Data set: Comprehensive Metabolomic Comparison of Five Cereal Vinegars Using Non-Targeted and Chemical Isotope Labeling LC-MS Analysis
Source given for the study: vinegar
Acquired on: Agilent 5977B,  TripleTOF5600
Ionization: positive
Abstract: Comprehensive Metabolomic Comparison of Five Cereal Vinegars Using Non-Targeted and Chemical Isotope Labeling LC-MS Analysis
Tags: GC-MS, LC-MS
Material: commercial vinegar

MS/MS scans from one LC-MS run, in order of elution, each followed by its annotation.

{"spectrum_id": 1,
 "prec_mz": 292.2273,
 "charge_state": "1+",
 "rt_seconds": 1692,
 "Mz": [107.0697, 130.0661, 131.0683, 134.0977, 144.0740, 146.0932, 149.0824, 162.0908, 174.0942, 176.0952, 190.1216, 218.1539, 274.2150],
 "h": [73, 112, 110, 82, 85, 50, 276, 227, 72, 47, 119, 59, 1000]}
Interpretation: C18H30NO2+; most likely C18H29NO2 as [M+H]+. No structure assigned. Confidence 0.91.
Peak formulas, by exact mass: 274.2150 C18H28NO+ (loss of H2O); 218.1539 C14H20NO+ (loss of C4H10O); 162.0908 C10H12NO+; 134.0977 C9H12N+; 130.0661 C9H8N+

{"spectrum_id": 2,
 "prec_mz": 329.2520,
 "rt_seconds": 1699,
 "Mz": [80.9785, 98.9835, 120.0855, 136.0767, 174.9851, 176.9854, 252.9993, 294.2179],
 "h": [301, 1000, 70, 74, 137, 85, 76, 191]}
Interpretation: No confident match or formula.

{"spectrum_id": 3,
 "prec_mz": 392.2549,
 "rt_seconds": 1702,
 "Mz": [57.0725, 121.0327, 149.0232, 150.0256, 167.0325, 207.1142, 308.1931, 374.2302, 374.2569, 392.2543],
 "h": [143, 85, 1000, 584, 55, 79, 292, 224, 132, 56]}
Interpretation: Unknown.

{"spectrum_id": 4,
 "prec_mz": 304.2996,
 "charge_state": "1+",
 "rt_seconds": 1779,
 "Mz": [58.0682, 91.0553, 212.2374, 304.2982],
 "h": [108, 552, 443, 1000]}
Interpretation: Benzododecinium, CCCCCCCCCCCC[N+](C)(C)Cc1ccccc1 or a close isomer (C21H38N, [M]+). Likely class: Benzene and substituted derivatives. Confidence 0.95.
Chance of each structure for C21H38N [M]+: Benzododecinium, CCCCCCCCCCCC[N+](C)(C)Cc1ccccc1 (48%); not listed (52%)
Peak formulas, by exact mass: 304.2982 C21H38N+ (precursor); 212.2374 C14H30N+ (loss of C7H8); 91.0553 C7H7+

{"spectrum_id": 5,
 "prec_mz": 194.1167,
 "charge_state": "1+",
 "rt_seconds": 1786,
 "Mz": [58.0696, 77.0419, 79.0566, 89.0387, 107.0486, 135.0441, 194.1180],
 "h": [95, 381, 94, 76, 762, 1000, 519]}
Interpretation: Composition C11H16NO2+; not identified further. Confidence 1.00.
Peak formulas, by exact mass: 194.1180 C11H16NO2+ (precursor); 135.0441 C8H7O2+ (loss of C3H9N); 107.0486 C7H7O+ (loss of C4H9NO); 89.0387 C7H5+

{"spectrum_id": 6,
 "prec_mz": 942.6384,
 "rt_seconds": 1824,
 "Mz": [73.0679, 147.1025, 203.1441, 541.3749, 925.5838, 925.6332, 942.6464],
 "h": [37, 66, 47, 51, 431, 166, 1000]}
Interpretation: Unassigned.

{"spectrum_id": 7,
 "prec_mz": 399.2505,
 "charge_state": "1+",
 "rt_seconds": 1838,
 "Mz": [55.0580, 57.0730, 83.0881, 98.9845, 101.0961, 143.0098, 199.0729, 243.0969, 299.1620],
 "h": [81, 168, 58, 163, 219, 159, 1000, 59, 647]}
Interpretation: Composition C18H40O7P+; not identified further. Likely class: Organic phosphoric acids and derivatives. Confidence 1.00.
Peak formulas, by exact mass: 299.1620 C12H28O6P+; 199.0729 C6H16O5P+; 143.0098 C2H8O5P+; 101.0961 C6H13O+; 98.9845 H4O4P+

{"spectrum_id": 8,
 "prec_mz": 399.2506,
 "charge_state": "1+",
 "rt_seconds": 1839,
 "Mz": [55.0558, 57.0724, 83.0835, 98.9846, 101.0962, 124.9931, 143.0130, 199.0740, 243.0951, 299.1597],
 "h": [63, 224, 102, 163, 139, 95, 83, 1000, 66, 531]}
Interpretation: Level 2: Tri(butoxyethyl)phosphate | C18H39O7P | [M+H]+ | CCCCOCCOP(=O)(OCCOCCCC)OCCOCCCC. (Organic phosphoric acids and derivatives).
Peak formulas, by exact mass: 199.0740 C6H16O5P+; 101.0962 C6H13O+; 98.9846 H4O4P+

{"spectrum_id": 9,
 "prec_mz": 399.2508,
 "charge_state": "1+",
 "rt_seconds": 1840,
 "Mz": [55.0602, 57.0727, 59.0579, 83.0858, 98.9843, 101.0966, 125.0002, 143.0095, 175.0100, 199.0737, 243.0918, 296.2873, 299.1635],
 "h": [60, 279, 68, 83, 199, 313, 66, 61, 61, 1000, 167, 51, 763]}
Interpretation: Tri(butoxyethyl)phosphate, CCCCOCCOP(=O)(OCCOCCCC)OCCOCCCC; C18H39O7P, [M+H]+. No standard was run. Likely class: Organic phosphoric acids and derivatives. Confidence 0.94.
Chance of each structure for C18H39O7P [M+H]+: Tri(butoxyethyl)phosphate, CCCCOCCOP(=O)(OCCOCCCC)OCCOCCCC (94%); not listed (6%)
Peak formulas, by exact mass: 299.1635 C12H28O6P+; 199.0737 C6H16O5P+; 143.0095 C2H8O5P+; 125.0002 C2H6O4P+; 101.0966 C6H13O+; 98.9843 H4O4P+; 83.0858 C6H11+

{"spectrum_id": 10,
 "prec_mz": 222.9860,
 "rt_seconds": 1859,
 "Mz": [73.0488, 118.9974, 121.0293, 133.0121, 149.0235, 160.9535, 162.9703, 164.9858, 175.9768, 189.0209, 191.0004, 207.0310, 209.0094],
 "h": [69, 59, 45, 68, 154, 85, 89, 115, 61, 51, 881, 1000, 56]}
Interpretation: Unassigned.

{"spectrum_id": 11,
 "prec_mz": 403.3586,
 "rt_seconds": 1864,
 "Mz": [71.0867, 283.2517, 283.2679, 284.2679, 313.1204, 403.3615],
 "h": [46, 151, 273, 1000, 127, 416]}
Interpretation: Not annotated.

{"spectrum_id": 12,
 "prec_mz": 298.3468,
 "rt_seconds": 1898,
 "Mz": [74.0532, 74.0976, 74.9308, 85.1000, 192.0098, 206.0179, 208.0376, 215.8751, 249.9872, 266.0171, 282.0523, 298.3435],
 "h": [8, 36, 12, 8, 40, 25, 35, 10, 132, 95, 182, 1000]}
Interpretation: No annotation.
